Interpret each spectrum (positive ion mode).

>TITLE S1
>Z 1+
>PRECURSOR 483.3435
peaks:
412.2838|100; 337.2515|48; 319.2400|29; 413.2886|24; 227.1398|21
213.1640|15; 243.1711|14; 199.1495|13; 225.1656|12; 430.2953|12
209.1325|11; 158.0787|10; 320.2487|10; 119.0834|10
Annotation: [M+NH4]+ of C26H43NO6. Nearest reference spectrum glycocholic acid, CC(CCC(=O)NCC(=O)O)C1CCC2C3C(O)CC4CC(O)CCC4(C)C3CC(O)C12C; the fit is partial, so an isomer is as likely. Retention time: 5.0 min.
Assigned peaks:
- 209.1325 = C16H17+
- 213.1640 = C16H21+
- 227.1398 = C11H19N2O3+
- 243.1711 = C12H23N2O3+
- 319.2400 = C19H31N2O2+
- 337.2515 = C24H33O+
- 412.2838 = C26H38NO3+ (H9NO3 lost)
- 430.2953 = C26H40NO4+ (2 H2O + NH3 lost)

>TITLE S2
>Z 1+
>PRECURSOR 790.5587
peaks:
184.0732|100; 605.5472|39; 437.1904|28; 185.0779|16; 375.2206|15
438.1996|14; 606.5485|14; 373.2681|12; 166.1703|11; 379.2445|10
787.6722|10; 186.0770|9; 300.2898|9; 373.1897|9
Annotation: Lipid: PS 36:1 (C42H80NO10P, [M+H]+). Retention time: 6.5 min.
Assigned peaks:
- 300.2898 = C18H38NO2+
- 375.2206 = C25H29NO2+•
- 379.2445 = C29H31+

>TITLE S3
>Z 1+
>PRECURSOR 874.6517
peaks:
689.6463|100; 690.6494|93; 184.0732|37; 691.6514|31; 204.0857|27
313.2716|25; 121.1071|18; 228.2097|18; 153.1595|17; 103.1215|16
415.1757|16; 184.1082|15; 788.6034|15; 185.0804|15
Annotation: Lipid: PS 42:1 (C48H92NO10P, [M+H]+). Retention time: 8.3 min.
Assigned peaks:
- 185.0804 = C9H13O4+
- 689.6463 = C45H85O4+

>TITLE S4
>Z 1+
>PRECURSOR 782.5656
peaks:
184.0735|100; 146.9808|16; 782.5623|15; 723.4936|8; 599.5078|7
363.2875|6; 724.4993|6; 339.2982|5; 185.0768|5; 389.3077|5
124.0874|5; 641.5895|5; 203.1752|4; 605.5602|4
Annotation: Composition C42H82NNaO8P+; not identified further. Likely class: Glycerophospholipids. Estimated probability 0.94. Retention time: 9.0 min.
Assigned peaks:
- 363.2875 = C21H40NaO3+
- 723.4936 = C39H73NaO8P+ (C3H9N lost)
- 782.5623 = precursor

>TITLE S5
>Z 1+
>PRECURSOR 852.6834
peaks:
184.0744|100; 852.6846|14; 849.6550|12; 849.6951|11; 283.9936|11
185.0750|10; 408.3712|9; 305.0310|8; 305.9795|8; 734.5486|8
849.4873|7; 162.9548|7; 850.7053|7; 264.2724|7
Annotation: [M+H]+ of PC O-42:4, C50H94NO7P (rule-based lipid annotation). Sum composition; the individual chains are not resolved. Retention time: 9.7 min.

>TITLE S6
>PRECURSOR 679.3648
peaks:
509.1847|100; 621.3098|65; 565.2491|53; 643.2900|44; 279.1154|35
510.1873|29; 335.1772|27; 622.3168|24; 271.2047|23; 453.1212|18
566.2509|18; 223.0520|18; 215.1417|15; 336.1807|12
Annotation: Unknown. Retention time: 9.9 min.

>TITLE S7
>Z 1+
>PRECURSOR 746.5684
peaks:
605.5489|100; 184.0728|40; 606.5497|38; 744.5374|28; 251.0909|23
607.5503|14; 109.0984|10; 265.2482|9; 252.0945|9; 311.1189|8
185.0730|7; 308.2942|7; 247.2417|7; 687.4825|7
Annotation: Composition C41H81NO8P+; not identified further. Likely class: Glycerophospholipids. Estimated probability 1.00. Retention time: 12.0 min.
Assigned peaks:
- 247.2417 = C18H31+
- 251.0909 = C13H15O5+
- 308.2942 = C20H38NO+
- 605.5489 = C39H73O4+

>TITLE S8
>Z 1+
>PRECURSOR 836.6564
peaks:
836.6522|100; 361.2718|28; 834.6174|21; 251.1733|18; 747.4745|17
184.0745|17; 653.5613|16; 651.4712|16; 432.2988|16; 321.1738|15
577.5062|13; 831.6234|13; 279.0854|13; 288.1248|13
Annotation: Precursor ion composition C49H91NO7P+; no structure assigned. Retention time: 12.8 min.
Assigned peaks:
- 288.1248 = C16H18NO4+
- 321.1738 = C21H23NO2+•
- 653.5613 = C40H78O4P+
- 836.6522 = precursor

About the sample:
MS platform: maXis
Run type: blank
Project: CF Sputum vs. Food
Tags: sputum
Accession: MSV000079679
